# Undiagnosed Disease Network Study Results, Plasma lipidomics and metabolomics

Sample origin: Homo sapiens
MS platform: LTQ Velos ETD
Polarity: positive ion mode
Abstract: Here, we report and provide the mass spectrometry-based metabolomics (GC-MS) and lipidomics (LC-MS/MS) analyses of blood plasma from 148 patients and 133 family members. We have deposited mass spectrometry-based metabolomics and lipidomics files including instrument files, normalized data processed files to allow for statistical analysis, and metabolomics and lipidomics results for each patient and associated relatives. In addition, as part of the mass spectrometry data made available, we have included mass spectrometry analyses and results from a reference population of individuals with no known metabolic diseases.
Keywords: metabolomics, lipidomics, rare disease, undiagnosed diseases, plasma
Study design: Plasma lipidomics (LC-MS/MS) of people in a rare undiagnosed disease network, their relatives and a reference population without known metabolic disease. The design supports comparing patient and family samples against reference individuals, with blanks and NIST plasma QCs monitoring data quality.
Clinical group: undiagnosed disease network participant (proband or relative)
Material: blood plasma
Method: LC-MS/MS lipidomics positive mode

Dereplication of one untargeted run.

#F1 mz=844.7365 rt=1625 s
- less abundant (10-50%): 91.0538 [C7H7+], 95.0852 [C7H11+], 109.1010 [C8H13+], 119.0855 [C9H11+], 121.1011 [C9H13+], 123.1167 [C9H15+], 203.1792 [C15H23+], 239.2369 [C16H31O+], 285.2420 [C17H33O3+], 313.2738 [C19H37O3+], 545.4562 [C35H61O4+]
- abundant (>50%): 523.4724 [C33H63O4+], 571.4721 [C37H63O4+], 577.5191 [C37H69O4+]
Call: triacylglycerol; TG 50:4; C53H94O6; [M+NH4]+.

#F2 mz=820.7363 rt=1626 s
- low abundance (<10%): 97.1009 [C7H13+], 123.1166 [C9H15+]
- less abundant (10-50%): 95.0852 [C7H11+], 109.1009 [C8H13+], 121.1010 [C9H13+], 135.1166 [C10H15+], 237.2211 [C16H29O+], 265.2523 [C18H33O+], 547.4722 [C35H63O4+], 575.5026 [C37H67O4+], 577.5192 [C37H69O4+], 603.5345 [C39H71O4+]
- abundant (>50%): 521.4558 [C33H61O4+], 549.4876 [C35H65O4+]
Call: Level 3: TG 48:2 | C51H94O6 | [M+NH4]+.

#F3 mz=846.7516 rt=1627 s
- low abundance (<10%): 95.0852 [C7H11+], 97.1009 [C7H13+], 109.1009 [C8H13+], 111.1166, 123.1166 [C9H15+], 137.1323, 149.1324 [C11H17+], 219.2104 [C16H27+], 265.2525 [C18H33O+]
- less abundant (10-50%): 121.1011 [C9H13+], 135.1167 [C10H15+], 237.2210 [C16H29O+]
- abundant (>50%): 547.4720 [C35H63O4+], 575.5025 [C37H67O4+]
Call: triacylglycerol; TG 50:3; C53H96O6; [M+NH4]+.

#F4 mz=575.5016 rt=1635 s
- low abundance (<10%): 133.1012 [C10H13+]
- less abundant (10-50%): 93.0696 [C7H9+], 97.1010 [C7H13+], 107.0854 [C8H11+], 109.1010 [C8H13+], 121.1011 [C9H13+], 123.1168 [C9H15+], 135.1169 [C10H15+], 137.1325 [C10H17+], 149.1325 [C11H17+], 239.2370 [C16H31O+], 263.2368 [C18H31O+]
- abundant (>50%): 95.0853 [C7H11+], 575.5027 [C37H67O4+ precursor]
Call: The ion is C37H67O4+. Likely class: Glycerolipids. (p = 0.99)

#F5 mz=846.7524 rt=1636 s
- low abundance (<10%): 137.1324 [C10H17+], 149.1326 [C11H17+]
- less abundant (10-50%): 95.0853 [C7H11+], 109.1010 [C8H13+], 121.1012 [C9H13+], 123.1167 [C9H15+], 135.1169 [C10H15+], 237.2215 [C16H29O+], 263.2370 [C18H31O+], 547.4731 [C35H63O4+], 601.5188 [C39H69O4+]
- abundant (>50%): 549.4882 [C35H65O4+], 573.4877 [C37H65O4+], 575.5033 [C37H67O4+]
Call: [M+NH4]+ of TG 50:3, C53H96O6 (rule-based lipid annotation). Sum composition; the individual chains are not resolved.

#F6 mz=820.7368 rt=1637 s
- low abundance (<10%): 97.1010 [C7H13+], 121.1011 [C9H13+]
- less abundant (10-50%): 95.0853 [C7H11+], 109.1010 [C8H13+], 123.1168 [C9H15+], 211.2056 [C14H27O+], 239.2372 [C16H31O+], 263.2368 [C18H31O+], 521.4567 [C33H61O4+], 549.4879 [C35H65O4+], 577.5191 [C37H69O4+]
- abundant (>50%): 523.4722 [C33H63O4+], 547.4724 [C35H63O4+], 575.5032 [C37H67O4+]
Call: Level 3: TG 48:2 | C51H94O6 | [M+NH4]+.

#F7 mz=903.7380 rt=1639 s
- low abundance (<10%): 95.0852 [C7H11+], 109.1010 [C8H13+], 121.1011 [C9H13+], 135.1166 [C10H15+], 263.2367 [C18H31O+], 265.2527 [C18H33O+], 303.2295 [C18H32NaO2+], 599.5039 [C39H67O4+], 603.5329, 625.5179
- less abundant (10-50%): 601.5189 [C39H69O4+], 621.4851, 623.5008
- abundant (>50%): 903.7406 [C57H100NaO6+ precursor]
Call: Ion C57H100NaO6+, likely [M+Na]+ of C57H100O6; structure open. Likely class: Glycerolipids. (p = 0.98)

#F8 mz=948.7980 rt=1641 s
- low abundance (<10%): 293.2101, 311.2435, 313.2285, 339.2670 [C24H35O+], 575.5602, 625.5206, 651.5235, 675.6441, 913.7659 [C61H101O5+]
- less abundant (10-50%): 601.5613, 627.5383 [C44H69NO+•], 649.5493
- abundant (>50%): 603.5547 [C36H75O6+], 931.7936
Call: The ion is C61H106NO6+. (p = 0.90)

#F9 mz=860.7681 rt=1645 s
- low abundance (<10%): 251.2367 [C17H31O+]
- less abundant (10-50%): 95.0852 [C7H11+], 109.1010 [C8H13+], 121.1011 [C9H13+], 123.1168 [C9H15+], 135.1168 [C10H15+], 263.2369 [C18H31O+], 265.2527 [C18H33O+], 587.5037 [C38H67O4+], 589.5191 [C38H69O4+]
- abundant (>50%): 561.4876 [C36H65O4+], 563.5032 [C36H67O4+], 575.5028 [C37H67O4+], 601.5187 [C39H69O4+]
Call: triacylglycerol; TG 51:3; C54H98O6; [M+NH4]+. Only the total of carbons and double bonds is known.

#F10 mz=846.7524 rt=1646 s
- less abundant (10-50%): 95.0852 [C7H11+], 109.1009 [C8H13+], 121.1009 [C9H13+], 123.1167 [C9H15+], 163.1481 [C12H19+], 239.2370 [C16H31O+], 261.2210 [C18H29O+], 313.2734 [C19H37O3+], 547.4722 [C35H63O4+], 549.4879 [C35H65O4+], 575.5024 [C37H67O4+], 577.5189 [C37H69O4+]
- abundant (>50%): 551.5032 [C35H67O4+], 573.4871 [C37H65O4+]
Call: Lipid: TG 50:3 (C53H96O6, [M+NH4]+). Only the total of carbons and double bonds is known.

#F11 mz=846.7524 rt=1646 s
- low abundance (<10%): 243.1951, 261.1872, 313.2366 [C18H33O4+], 523.4772, 601.5216, 603.5916
- less abundant (10-50%): 547.4731 [C35H63O4+], 549.5193, 575.5757 [C39H75O2+], 577.5101, 811.7275
- abundant (>50%): 551.5024 [C35H67O4+], 573.4899, 829.7041
Call: triacylglycerol; TG 50:3; C53H96O6; [M+NH4]+.

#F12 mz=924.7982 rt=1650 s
- less abundant (10-50%): 109.1009 [C8H13+], 121.1011 [C9H13+], 131.0854 [C10H11+], 135.1167 [C10H15+], 265.2526 [C18H33O+], 339.2890 [C21H39O3+], 601.5183 [C39H69O4+], 627.5349 [C41H71O4+]
- abundant (>50%): 95.0852 [C7H11+], 575.5031 [C37H67O4+], 577.5189 [C37H69O4+], 603.5342 [C39H71O4+], 625.5189 [C41H69O4+], 651.5349 [C43H71O4+]
Call: triacylglycerol; TG 56:6; C59H102O6; [M+NH4]+.

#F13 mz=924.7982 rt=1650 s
- low abundance (<10%): 313.2480, 339.2653, 627.5463, 889.8149
- less abundant (10-50%): 575.5293, 577.5217 [C40H67NO+•], 601.5497, 603.5359 [C39H71O4+], 625.5295, 651.5449
- abundant (>50%): 907.7967 [C59H105NO5+•]
Call: The ion is C59H106NO6+. Likely class: Glycerolipids. (p = 1.00)

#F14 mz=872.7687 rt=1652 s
- low abundance (<10%): 261.2309, 269.2288, 287.2513, 313.2862, 601.5541 [C40H73O3+], 603.5646
- less abundant (10-50%): 549.5218 [C36H69O3+], 573.5103 [C37H67NO3+•], 575.5420, 577.5251, 837.7727
- abundant (>50%): 551.5437 [C39H69N+•], 599.5386 [C40H71O3+], 855.7813
Call: The ion is C55H102NO6+. Likely class: Glycerolipids. (p = 0.94)

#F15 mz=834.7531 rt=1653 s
- less abundant (10-50%): 95.0852 [C7H11+], 109.1009 [C8H13+], 121.1011 [C9H13+], 123.1168 [C9H15+], 313.2736 [C19H37O3+], 535.4717 [C34H63O4+], 549.4876 [C35H65O4+], 563.5032 [C36H67O4+], 577.5190 [C37H69O4+], 589.5190 [C38H69O4+], 834.7526 [C52H100NO6+ precursor]
- abundant (>50%): 537.4877 [C34H65O4+], 561.4872 [C36H65O4+], 575.5027 [C37H67O4+]
Call: [M+NH4]+ of TG 49:2, C52H96O6 (rule-based lipid annotation).

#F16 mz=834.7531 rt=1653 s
- low abundance (<10%): 545.4869, 547.4576, 551.5308
- less abundant (10-50%): 535.4979, 549.4813, 563.5009 [C36H67O4+], 577.5416, 589.4984, 592.6207, 817.8712, 834.7457 [C52H100NO6+ precursor]
- abundant (>50%): 537.4748, 561.5046, 575.5013 [C37H67O4+]
Call: The ion is C52H100NO6+. Likely class: Glycerolipids. (p = 0.93)

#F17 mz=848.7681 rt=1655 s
- low abundance (<10%): 109.1006 [C8H13+], 121.1010 [C9H13+], 123.1163 [C9H15+], 135.1152, 265.2526 [C18H33O+], 273.3386, 293.1643, 450.5035 [C31H64N+], 790.5408
- less abundant (10-50%): 95.0851 [C7H11+], 603.5384
- abundant (>50%): 549.4876 [C35H65O4+], 575.5029 [C37H67O4+], 577.5183 [C37H69O4+]
Call: [M+NH4]+ of TG 50:2, C53H98O6 (rule-based lipid annotation). Only the total of carbons and double bonds is known.

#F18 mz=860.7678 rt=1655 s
- less abundant (10-50%): 95.0852 [C7H11+], 109.1010 [C8H13+], 121.1010 [C9H13+], 123.1167 [C9H15+], 135.1167 [C10H15+], 339.2884 [C21H39O3+], 573.4871 [C37H65O4+], 575.5031 [C37H67O4+], 589.5190 [C38H69O4+], 601.5180 [C39H69O4+], 603.5343 [C39H71O4+]
- abundant (>50%): 561.4874 [C36H65O4+], 563.5029 [C36H67O4+], 587.5032 [C38H67O4+]
Call: [M+NH4]+ of TG 51:3, C54H98O6 (rule-based lipid annotation).

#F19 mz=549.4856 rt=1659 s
- low abundance (<10%): 211.2056 [C14H27O+]
- less abundant (10-50%): 97.1009 [C7H13+], 109.1009 [C8H13+], 111.1166 [C8H15+], 121.1010 [C9H13+], 123.1167 [C9H15+], 135.1167 [C10H15+], 137.1324 [C10H17+], 149.1324 [C11H17+], 219.2105 [C16H27+], 237.2212 [C16H29O+], 239.2365 [C16H31O+]
- abundant (>50%): 95.0852 [C7H11+], 549.4876 [C35H65O4+ precursor]
Call: The ion is C35H65O4+. Likely class: Glycerolipids. (p = 0.99)

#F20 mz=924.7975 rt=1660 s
- less abundant (10-50%): 91.0538 [C7H7+], 95.0852 [C7H11+], 105.0696 [C8H9+], 109.1009 [C8H13+], 119.0853 [C9H11+], 121.1010 [C9H13+], 133.1010 [C10H13+], 203.1792 [C15H23+], 337.2733 [C21H37O3+], 339.2887 [C21H39O3+], 341.3045 [C21H41O3+], 577.5187 [C37H69O4+], 625.5182 [C41H69O4+]
- abundant (>50%): 603.5341 [C39H71O4+]
Call: Level 3: TG 56:6 | C59H102O6 | [M+NH4]+. Sum composition; the individual chains are not resolved.

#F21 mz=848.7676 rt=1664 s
- low abundance (<10%): 97.1009 [C7H13+], 121.1010 [C9H13+], 123.1165 [C9H15+], 135.1167 [C10H15+], 265.2520 [C18H33O+], 313.2739 [C19H37O3+], 603.5333 [C39H71O4+]
- less abundant (10-50%): 95.0852 [C7H11+], 109.1009 [C8H13+], 239.2367 [C16H31O+], 549.4871 [C35H65O4+], 551.5029 [C35H67O4+], 577.5181 [C37H69O4+]
- abundant (>50%): 575.5021 [C37H67O4+]
Call: Level 3: TG 50:2 | C53H98O6 | [M+NH4]+.

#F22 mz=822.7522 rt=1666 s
- low abundance (<10%): 97.1008 [C7H13+], 121.1010 [C9H13+], 123.1166 [C9H15+], 137.1322 [C10H17+], 211.2050 [C14H27O+], 265.2521 [C18H33O+], 313.2734 [C19H37O3+]
- less abundant (10-50%): 95.0852 [C7H11+], 109.1009 [C8H13+], 239.2369 [C16H31O+], 551.5029 [C35H67O4+], 577.5188 [C37H69O4+]
- abundant (>50%): 523.4717 [C33H63O4+], 549.4874 [C35H65O4+]
Call: Lipid: TG 48:1 (C51H96O6, [M+NH4]+).

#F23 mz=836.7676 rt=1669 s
- low abundance (<10%): 97.1009 [C7H13+], 111.1166 [C8H15+], 137.1323 [C10H17+], 239.2368 [C16H31O+], 591.5345 [C38H71O4+]
- less abundant (10-50%): 95.0852 [C7H11+], 109.1009 [C8H13+], 123.1166 [C9H15+], 265.2525 [C18H33O+], 549.4874 [C35H65O4+], 565.5181 [C36H69O4+]
- abundant (>50%): 537.4873 [C34H65O4+], 563.5026 [C36H67O4+], 577.5184 [C37H69O4+]
Call: [M+NH4]+ of TG 49:1, C52H98O6 (rule-based lipid annotation).

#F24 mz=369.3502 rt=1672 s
- low abundance (<10%): 95.0852 [C7H11+], 109.1009 [C8H13+], 149.1324 [C11H17+], 175.1481 [C13H19+], 189.1636 [C14H21+], 215.1793 [C16H23+], 243.2106 [C18H27+], 257.2263 [C19H29+], 259.2418 [C19H31+], 287.2733 [C21H35+]
- less abundant (10-50%): 135.1168 [C10H15+], 147.1167 [C11H15+], 161.1324 [C12H17+]
- abundant (>50%): 369.3512 [C27H45+ precursor]
Call: The ion is C27H45+. Likely class: Steroids and steroid derivatives. (p = 1.00)

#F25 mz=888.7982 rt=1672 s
- low abundance (<10%): 97.1009 [C7H13+], 123.1167 [C9H15+], 149.1324 [C11H17+], 247.2421 [C18H31+], 251.2369 [C17H31O+]
- less abundant (10-50%): 95.0852 [C7H11+], 109.1009 [C8H13+], 121.1010 [C9H13+], 135.1167 [C10H15+], 265.2525 [C18H33O+], 591.5345 [C38H71O4+], 601.5186 [C39H69O4+], 603.5345 [C39H71O4+]
- abundant (>50%): 589.5188 [C38H69O4+]
Call: Level 3: TG 53:3 | C56H102O6 | [M+NH4]+.

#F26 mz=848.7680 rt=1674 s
- low abundance (<10%): 97.1009 [C7H13+], 121.1011 [C9H13+], 123.1167 [C9H15+], 135.1169 [C10H15+], 265.2525 [C18H33O+], 603.5328 [C39H71O4+]
- less abundant (10-50%): 95.0852 [C7H11+], 109.1010 [C8H13+], 239.2369 [C16H31O+], 313.2737 [C19H37O3+], 577.5192 [C37H69O4+]
- abundant (>50%): 549.4879 [C35H65O4+], 551.5034 [C35H67O4+], 575.5028 [C37H67O4+]
Call: Level 3: TG 50:2 | C53H98O6 | [M+NH4]+.

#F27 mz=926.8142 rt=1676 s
- less abundant (10-50%): 95.0852 [C7H11+], 109.1009 [C8H13+], 119.0854 [C9H11+], 121.1011 [C9H13+], 133.1012 [C10H13+], 135.1167 [C10H15+], 203.1792 [C15H23+], 265.2526 [C18H33O+], 315.2681 [C22H35O+], 339.2889 [C21H39O3+]
- abundant (>50%): 577.5189 [C37H69O4+], 603.5340 [C39H71O4+], 627.5347 [C41H71O4+], 653.5504 [C43H73O4+]
Call: Lipid: TG 56:5 (C59H104O6, [M+NH4]+).

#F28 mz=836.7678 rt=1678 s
- low abundance (<10%): 97.1009 [C7H13+], 123.1167 [C9H15+], 225.2217 [C15H29O+], 265.2527 [C18H33O+], 565.5170 [C36H69O4+], 591.5353 [C38H71O4+]
- less abundant (10-50%): 95.0852 [C7H11+], 109.1009 [C8H13+], 239.2370 [C16H31O+], 549.4885 [C35H65O4+], 551.5029 [C35H67O4+]
- abundant (>50%): 537.4875 [C34H65O4+], 563.5027 [C36H67O4+], 577.5189 [C37H69O4+]
Call: Level 3: TG 49:1 | C52H98O6 | [M+NH4]+.

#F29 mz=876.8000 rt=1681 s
- low abundance (<10%): 97.1009, 109.1012 [C8H13+], 111.1166, 121.1014 [C9H13+], 123.1168 [C9H15+], 135.1169 [C10H15+], 149.1325, 239.2369 [C16H31O+], 247.2432, 339.2892
- less abundant (10-50%): 95.0853 [C7H11+], 265.2528 [C18H33O+]
- abundant (>50%): 577.5192 [C37H69O4+], 603.5343 [C39H71O4+]
Call: [M+NH4]+ of TG 52:2, C55H102O6 (rule-based lipid annotation).

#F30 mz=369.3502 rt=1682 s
- low abundance (<10%): 95.0853 [C7H11+], 109.1010 [C8H13+], 149.1325 [C11H17+], 175.1482 [C13H19+], 203.1793 [C15H23+], 215.1793 [C16H23+], 233.2262 [C17H29+], 243.2109 [C18H27+], 257.2265 [C19H29+], 259.2419 [C19H31+]
- less abundant (10-50%): 135.1168 [C10H15+], 147.1168 [C11H15+], 161.1325 [C12H17+]
- abundant (>50%): 369.3513 [C27H45+ precursor]
Call: The ion is C27H45+. Likely class: Steroids and steroid derivatives. (p = 1.00)

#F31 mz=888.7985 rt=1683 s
- less abundant (10-50%): 95.0852 [C7H11+], 97.1009 [C7H13+], 109.1010 [C8H13+], 121.1010 [C9H13+], 123.1166 [C9H15+], 135.1167 [C10H15+], 263.2365 [C18H31O+], 265.2523 [C18H33O+], 575.5036 [C37H67O4+], 603.5339 [C39H71O4+], 615.5341 [C40H71O4+]
- abundant (>50%): 589.5189 [C38H69O4+], 591.5347 [C38H71O4+], 601.5187 [C39H69O4+]
Call: Lipid: TG 53:3 (C56H102O6, [M+NH4]+).

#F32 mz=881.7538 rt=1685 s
- low abundance (<10%): 95.0851 [C7H11+], 109.1011 [C8H13+], 121.1013, 135.1169, 239.2365 [C16H31O+], 265.2525 [C18H33O+], 603.5346 [C39H71O4+]
- less abundant (10-50%): 577.5193 [C37H69O4+], 599.5012, 625.5161 [C39H70NaO4+]
- abundant (>50%): 881.7564 [C55H102NaO6+ precursor]
Call: Ion C55H102NaO6+, likely [M+Na]+ of C55H102O6; structure open. Likely class: Glycerolipids. (p = 0.98)

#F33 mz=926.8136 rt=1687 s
- less abundant (10-50%): 91.0538 [C7H7+], 95.0852 [C7H11+], 105.0696 [C8H9+], 109.1009 [C8H13+], 119.0852 [C9H11+], 121.1010 [C9H13+], 133.1011 [C10H13+], 203.1792 [C15H23+], 269.2261 [C20H29+], 339.2891 [C21H39O3+], 341.3047 [C21H41O3+], 625.5193 [C41H69O4+], 627.5354 [C41H71O4+]
- abundant (>50%): 605.5496 [C39H73O4+]
Call: Level 3: TG 56:5 | C59H104O6 | [M+NH4]+.
